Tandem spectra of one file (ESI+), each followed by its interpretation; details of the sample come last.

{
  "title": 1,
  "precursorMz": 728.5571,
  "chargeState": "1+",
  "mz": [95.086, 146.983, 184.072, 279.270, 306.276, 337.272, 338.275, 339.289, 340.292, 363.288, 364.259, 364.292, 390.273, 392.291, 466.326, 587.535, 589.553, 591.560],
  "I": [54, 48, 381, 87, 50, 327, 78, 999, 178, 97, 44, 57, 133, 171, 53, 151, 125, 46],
  "annotation": ["C7H11+", "C4H4O4P+", "", "", "C20H36NO+", "C21H37O3+", "", "C24H37N+•", "", "C23H39O3+", "C18H39NO4P+", "", "C20H41NO4P+", "", "C23H49NO6P+", "C39H71O3+", "C39H73O3+", ""]
}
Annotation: Ion formula C41H79NO7P+; adduct and structure open. Eluted at 508 s.

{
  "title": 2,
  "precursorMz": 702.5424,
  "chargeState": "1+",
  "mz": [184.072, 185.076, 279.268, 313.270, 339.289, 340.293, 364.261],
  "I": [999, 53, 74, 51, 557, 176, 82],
  "annotation": ["", "", "", "", "C24H37N+•", "", "C25H34NO+"]
}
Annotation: Ion formula C39H77NO7P+; adduct and structure open. Eluted at 520 s.

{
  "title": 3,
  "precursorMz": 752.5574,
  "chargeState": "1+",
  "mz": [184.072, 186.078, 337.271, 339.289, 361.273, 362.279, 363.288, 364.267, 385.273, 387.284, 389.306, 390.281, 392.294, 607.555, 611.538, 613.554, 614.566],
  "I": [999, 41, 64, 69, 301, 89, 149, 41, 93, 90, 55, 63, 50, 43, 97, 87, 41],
  "annotation": ["", "", "C21H37O3+", "", "C26H35N+•", "", "C23H39O3+", "", "", "", "", "", "", "", "C41H71O3+", "", ""]
}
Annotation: Ion formula C43H79NO7P+; adduct and structure open. Eluted at 521 s.

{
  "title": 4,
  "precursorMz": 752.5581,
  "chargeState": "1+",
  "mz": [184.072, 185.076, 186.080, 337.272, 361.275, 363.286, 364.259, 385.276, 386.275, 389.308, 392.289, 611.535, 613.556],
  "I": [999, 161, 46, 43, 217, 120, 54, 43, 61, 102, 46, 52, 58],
  "annotation": ["", "", "", "C21H37O3+", "C26H35N+•", "C23H39O3+", "C18H39NO4P+", "", "", "", "C20H43NO4P+", "C41H71O3+", ""]
}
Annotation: Ion formula C43H79NO7P+; adduct and structure open. Likely class: Glycerophospholipids. Eluted at 528 s.

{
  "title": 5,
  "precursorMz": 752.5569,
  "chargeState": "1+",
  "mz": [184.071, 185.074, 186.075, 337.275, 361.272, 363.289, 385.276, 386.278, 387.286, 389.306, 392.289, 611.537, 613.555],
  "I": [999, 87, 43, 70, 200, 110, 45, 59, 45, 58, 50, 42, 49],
  "annotation": ["", "", "", "", "C23H37O3+", "C26H37N+•", "", "C21H41NO3P+", "C25H39O3+", "", "C20H43NO4P+", "C41H71O3+", ""]
}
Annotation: Ion formula C43H79NO7P+; adduct and structure open. Eluted at 529 s.

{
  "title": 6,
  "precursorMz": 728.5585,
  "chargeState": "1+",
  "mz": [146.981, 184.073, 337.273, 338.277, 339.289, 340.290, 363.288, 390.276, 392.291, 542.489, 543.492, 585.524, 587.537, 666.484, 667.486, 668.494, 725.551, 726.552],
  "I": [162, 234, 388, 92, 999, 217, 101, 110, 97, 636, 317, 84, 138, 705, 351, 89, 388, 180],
  "annotation": ["", "", "C24H35N+•", "", "C24H37N+•", "", "C23H39O3+", "C27H36NO+", "", "C36H64NO2+", "", "", "C39H71O3+", "C38H69NO6P+ loss of C3H10O", "", "C38H71NO6P+ loss of C3H8O", "", ""]
}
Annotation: Ion formula C41H79NO7P+; adduct and structure open. Eluted at 533 s.

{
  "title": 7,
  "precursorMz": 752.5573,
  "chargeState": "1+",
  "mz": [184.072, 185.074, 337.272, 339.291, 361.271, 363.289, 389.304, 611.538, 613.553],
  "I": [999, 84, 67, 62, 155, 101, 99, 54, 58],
  "annotation": ["", "", "C21H37O3+", "", "C23H37O3+", "", "", "C41H71O3+", "C41H73O3+"]
}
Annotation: Ion formula C43H79NO7P+; adduct and structure open. Eluted at 544 s.

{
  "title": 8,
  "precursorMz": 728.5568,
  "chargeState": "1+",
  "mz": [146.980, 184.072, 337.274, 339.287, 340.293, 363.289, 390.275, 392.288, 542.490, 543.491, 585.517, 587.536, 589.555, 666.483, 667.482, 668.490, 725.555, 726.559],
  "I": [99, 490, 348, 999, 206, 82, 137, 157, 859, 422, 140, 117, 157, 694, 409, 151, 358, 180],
  "annotation": ["", "", "C24H35N+•", "C21H39O3+", "", "", "", "", "C36H64NO2+", "", "", "C39H71O3+", "", "C38H69NO6P+ loss of C3H10O", "", "", "", ""]
}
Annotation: Ion formula C41H79NO7P+; adduct and structure open. Eluted at 546 s.

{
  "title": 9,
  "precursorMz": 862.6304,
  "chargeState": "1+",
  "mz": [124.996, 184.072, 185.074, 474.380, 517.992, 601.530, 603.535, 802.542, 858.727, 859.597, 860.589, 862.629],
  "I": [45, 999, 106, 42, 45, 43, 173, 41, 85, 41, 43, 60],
  "annotation": ["", "", "", "", "", "", "C42H69NO+•", "", "", "", "", "C50H89NO8P+ precursor"]
}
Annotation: [M+H]+ of PC 42:6, C50H88NO8P. Eluted at 559 s.

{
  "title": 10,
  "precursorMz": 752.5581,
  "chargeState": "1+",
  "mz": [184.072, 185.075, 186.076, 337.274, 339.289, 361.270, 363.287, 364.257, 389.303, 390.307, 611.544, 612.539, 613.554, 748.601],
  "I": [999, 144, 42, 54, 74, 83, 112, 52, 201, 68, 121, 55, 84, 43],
  "annotation": ["", "", "", "", "", "C23H37O3+", "C23H39O3+", "", "C25H41O3+", "", "", "", "", ""]
}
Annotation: Ion formula C43H79NO7P+; adduct and structure open. Eluted at 561 s.

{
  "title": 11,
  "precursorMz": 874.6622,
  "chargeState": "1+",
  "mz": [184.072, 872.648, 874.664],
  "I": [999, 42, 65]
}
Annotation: ether phosphatidylcholine; PC O-44:7; C52H92NO7P; [M+H]+. Eluted at 575 s.

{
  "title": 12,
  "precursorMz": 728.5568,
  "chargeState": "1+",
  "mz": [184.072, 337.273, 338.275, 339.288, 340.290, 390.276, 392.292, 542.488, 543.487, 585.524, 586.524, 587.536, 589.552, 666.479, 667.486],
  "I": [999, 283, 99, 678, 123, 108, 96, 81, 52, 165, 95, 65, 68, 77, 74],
  "annotation": ["", "", "", "C21H39O3+", "", "C27H36NO+", "C27H38NO+", "C36H64NO2+", "", "", "", "C39H71O3+", "C39H73O3+", "C38H69NO6P+ loss of C3H10O", ""]
}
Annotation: Ion formula C41H79NO7P+; adduct and structure open. Likely class: Glycerophospholipids. Eluted at 577 s.

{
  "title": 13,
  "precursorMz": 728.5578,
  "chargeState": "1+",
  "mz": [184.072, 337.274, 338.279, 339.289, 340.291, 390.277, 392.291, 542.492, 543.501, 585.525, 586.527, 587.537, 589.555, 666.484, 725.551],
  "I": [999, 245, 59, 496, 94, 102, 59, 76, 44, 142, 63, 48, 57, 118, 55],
  "annotation": ["", "C24H35N+•", "", "C24H37N+•", "", "C27H36NO+", "", "", "", "", "", "C39H71O3+", "", "", ""]
}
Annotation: Ion formula C41H79NO7P+; adduct and structure open. Eluted at 578 s.

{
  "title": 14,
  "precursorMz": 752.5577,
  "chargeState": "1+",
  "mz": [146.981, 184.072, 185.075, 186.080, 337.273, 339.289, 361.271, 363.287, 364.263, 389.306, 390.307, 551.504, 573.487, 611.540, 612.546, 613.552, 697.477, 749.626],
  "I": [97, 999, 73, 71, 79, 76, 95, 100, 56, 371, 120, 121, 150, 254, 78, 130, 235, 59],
  "annotation": ["", "", "", "", "C21H37O3+", "", "C23H37O3+", "C23H39O3+", "", "C28H39N+•", "", "C38H65NO+•", "C40H63NO+•", "", "", "C41H73O3+", "", ""]
}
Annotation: Ion formula C43H79NO7P+; adduct and structure open. Likely class: Glycerophospholipids. Eluted at 590 s.

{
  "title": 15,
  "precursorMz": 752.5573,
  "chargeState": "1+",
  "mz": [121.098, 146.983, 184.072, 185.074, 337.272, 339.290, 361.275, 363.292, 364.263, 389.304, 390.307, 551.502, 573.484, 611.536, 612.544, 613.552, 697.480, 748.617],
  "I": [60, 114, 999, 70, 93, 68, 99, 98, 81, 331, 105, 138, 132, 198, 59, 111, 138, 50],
  "annotation": ["", "C4H4O4P+", "", "", "C21H37O3+", "", "", "", "", "", "", "C38H65NO+•", "C37H65O4+", "C41H71O3+", "C37H75NO3P+", "C41H73O3+", "", ""]
}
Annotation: Ion formula C43H79NO7P+; adduct and structure open. Eluted at 592 s.

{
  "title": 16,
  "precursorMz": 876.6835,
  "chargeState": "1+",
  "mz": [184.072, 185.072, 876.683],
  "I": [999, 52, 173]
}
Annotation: Level 3: PC O-44:6 | C52H94NO7P | [M+H]+. Sum composition; the individual chains are not resolved. Eluted at 623 s.

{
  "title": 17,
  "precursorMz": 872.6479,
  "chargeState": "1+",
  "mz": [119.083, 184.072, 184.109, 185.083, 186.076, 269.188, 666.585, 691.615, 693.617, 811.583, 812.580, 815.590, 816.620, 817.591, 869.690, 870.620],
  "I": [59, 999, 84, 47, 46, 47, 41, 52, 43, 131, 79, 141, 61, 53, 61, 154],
  "annotation": ["", "", "C6H19NO3P+", "", "", "C19H25O+", "", "C51H79+", "", "C49H82NO6P+•", "", "C49H84O7P+ loss of C3H7N", "C49H87NO6P+ loss of C3H4O", "", "", ""]
}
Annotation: [M+H]+ of PC O-44:8, C52H90NO7P (rule-based lipid annotation). Eluted at 626 s.

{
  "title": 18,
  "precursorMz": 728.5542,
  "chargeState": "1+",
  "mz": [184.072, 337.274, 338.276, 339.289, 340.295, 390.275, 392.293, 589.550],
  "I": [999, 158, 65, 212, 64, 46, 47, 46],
  "annotation": ["", "C24H35N+•", "", "C24H37N+•", "", "", "C27H38NO+", "C39H73O3+"]
}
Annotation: Ion formula C41H79NO7P+; adduct and structure open. Eluted at 641 s.

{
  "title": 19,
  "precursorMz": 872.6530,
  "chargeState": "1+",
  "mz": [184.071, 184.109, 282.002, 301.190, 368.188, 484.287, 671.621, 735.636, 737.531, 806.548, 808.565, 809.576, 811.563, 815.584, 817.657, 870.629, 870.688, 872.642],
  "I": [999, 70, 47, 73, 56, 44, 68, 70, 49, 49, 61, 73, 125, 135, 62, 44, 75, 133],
  "annotation": ["", "C6H19NO3P+", "", "C16H30O3P+", "", "", "", "C46H88O4P+", "", "", "", "C50H82O6P+ loss of C2H9NO", "", "", "", "", "", "C52H91NO7P+ precursor"]
}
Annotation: Level 3: PC O-44:8 | C52H90NO7P | [M+H]+. Sum composition; the individual chains are not resolved. Eluted at 642 s.

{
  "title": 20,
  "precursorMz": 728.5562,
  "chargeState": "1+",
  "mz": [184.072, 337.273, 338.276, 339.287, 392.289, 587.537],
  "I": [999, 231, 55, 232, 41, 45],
  "annotation": ["", "C24H35N+•", "", "C21H39O3+", "C20H43NO4P+", "C39H71O3+"]
}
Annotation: Ion formula C41H79NO7P+; adduct and structure open. Eluted at 642 s.

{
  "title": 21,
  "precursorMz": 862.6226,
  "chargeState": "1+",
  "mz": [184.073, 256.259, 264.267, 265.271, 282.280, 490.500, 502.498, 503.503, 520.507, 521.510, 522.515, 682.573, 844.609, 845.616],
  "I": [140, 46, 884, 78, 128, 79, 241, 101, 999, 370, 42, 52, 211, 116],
  "annotation": ["", "", "C18H34N+", "", "", "", "", "", "C34H66NO2+", "", "", "", "", "C46H87NO12+•"]
}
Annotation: [M+H]+ of Hex2Cer 18:1;O2/16:0, C46H87NO13; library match, given at the level the spectrum supports. Eluted at 647 s.

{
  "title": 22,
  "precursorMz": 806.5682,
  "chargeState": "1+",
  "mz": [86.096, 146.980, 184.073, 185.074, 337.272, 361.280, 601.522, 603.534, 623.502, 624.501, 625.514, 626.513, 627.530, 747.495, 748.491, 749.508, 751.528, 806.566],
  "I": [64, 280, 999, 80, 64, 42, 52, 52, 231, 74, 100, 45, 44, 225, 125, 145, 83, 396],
  "annotation": ["C5H12N+", "", "", "", "C21H37O3+", "", "", "", "C44H65NO+•", "", "", "", "C41H71O4+", "", "", "C43H74O8P+ loss of C3H7N", "", ""]
}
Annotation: Ion C46H81NO8P+, likely [M+H]+ of C46H80NO8P; structure open. Likely class: Glycerophospholipids. Eluted at 648 s.

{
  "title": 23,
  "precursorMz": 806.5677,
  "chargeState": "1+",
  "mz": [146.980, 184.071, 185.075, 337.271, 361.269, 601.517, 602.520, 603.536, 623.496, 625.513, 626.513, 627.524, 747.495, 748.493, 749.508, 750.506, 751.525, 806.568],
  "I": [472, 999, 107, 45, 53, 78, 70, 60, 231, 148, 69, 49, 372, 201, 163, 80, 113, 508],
  "annotation": ["", "", "", "C21H37O3+", "", "C39H69O4+", "", "", "C34H72O7P+", "", "", "", "", "", "", "", "C46H74NO5P+•", "C46H81NO8P+ precursor"]
}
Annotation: Ion C46H81NO8P+, likely [M+H]+ of C46H80NO8P; structure open. Eluted at 655 s.

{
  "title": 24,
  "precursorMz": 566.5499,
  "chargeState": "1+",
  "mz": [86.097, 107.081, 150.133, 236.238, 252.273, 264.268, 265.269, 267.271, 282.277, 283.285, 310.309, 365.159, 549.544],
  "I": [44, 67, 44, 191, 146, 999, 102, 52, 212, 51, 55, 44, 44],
  "annotation": ["", "", "", "", "", "C18H34N+", "", "", "C18H36NO+", "", "C20H40NO+", "", ""]
}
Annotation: ceramide; Cer 18:1;O2/18:0; C36H71NO3; [M+H]+. Double-bond positions are not determined. Eluted at 661 s.

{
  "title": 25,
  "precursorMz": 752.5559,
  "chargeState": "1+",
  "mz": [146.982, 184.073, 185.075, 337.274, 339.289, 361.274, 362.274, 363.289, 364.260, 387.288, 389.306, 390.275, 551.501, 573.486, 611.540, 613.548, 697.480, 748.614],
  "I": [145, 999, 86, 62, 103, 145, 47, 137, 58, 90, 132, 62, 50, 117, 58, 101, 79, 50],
  "annotation": ["", "", "", "", "C24H37N+•", "C26H35N+•", "", "C26H37N+•", "", "C25H39O3+", "C28H39N+•", "", "C35H67O4+", "", "", "", "", ""]
}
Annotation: Ion formula C43H79NO7P+; adduct and structure open. Eluted at 665 s.

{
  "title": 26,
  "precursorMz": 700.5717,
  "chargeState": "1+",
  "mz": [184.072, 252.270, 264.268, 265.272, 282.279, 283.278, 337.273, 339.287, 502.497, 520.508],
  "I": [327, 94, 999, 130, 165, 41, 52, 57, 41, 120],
  "annotation": ["", "", "", "", "", "", "", "C21H39O3+", "C34H64NO+", ""]
}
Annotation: hexosylceramide; HexCer 18:1;O2/16:0; C40H77NO8; [M+H]+. Eluted at 666 s.

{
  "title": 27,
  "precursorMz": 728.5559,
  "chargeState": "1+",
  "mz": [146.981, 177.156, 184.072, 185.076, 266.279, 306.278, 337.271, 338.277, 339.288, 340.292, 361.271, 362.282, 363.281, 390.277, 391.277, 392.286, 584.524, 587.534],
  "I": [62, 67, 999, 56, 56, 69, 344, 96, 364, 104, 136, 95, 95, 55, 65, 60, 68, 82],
  "annotation": ["", "", "", "", "", "C20H36NO+", "C21H37O3+", "", "C21H39O3+", "", "C23H37O3+", "C26H36N+", "", "C27H36NO+", "", "", "", "C39H71O3+"]
}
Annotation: Ion formula C41H79NO7P+; adduct and structure open. Eluted at 676 s.

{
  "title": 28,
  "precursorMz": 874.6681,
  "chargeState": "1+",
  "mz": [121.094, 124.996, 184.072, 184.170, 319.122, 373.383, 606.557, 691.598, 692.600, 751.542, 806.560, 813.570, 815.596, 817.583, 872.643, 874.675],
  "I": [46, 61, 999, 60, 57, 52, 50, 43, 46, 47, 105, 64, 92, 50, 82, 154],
  "annotation": ["", "", "", "", "", "", "C42H72NO+", "", "", "", "", "", "", "", "", ""]
}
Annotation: [M+H]+ of PC O-44:7, C52H92NO7P (rule-based lipid annotation). Eluted at 678 s.

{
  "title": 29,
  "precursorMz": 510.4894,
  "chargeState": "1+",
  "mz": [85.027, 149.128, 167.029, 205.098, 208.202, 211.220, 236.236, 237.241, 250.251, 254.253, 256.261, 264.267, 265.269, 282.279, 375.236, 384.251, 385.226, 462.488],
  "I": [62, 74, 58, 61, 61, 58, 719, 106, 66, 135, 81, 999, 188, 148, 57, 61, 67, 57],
  "annotation": ["C4H5O2+", "", "", "", "", "", "C16H30N+", "", "C17H32N+", "", "C16H34NO+", "C18H34N+", "", "", "", "", "", ""]
}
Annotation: Cer 32:1;O2, C32H63NO3, [M+H]+; ceramide by its class-specific fragments. Sum composition; the individual chains are not resolved. Eluted at 681 s.

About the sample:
Source: Homo sapiens
Mass spectrometer: maXis
Run details: method: Bruker maXis Impact II, C18 reversed-phase LC-MS/MS; clinical group: cystic fibrosis; extract: ethyl acetate and methanol; material: sputum
Study: Longitudinal CF Sputum Samples
Repository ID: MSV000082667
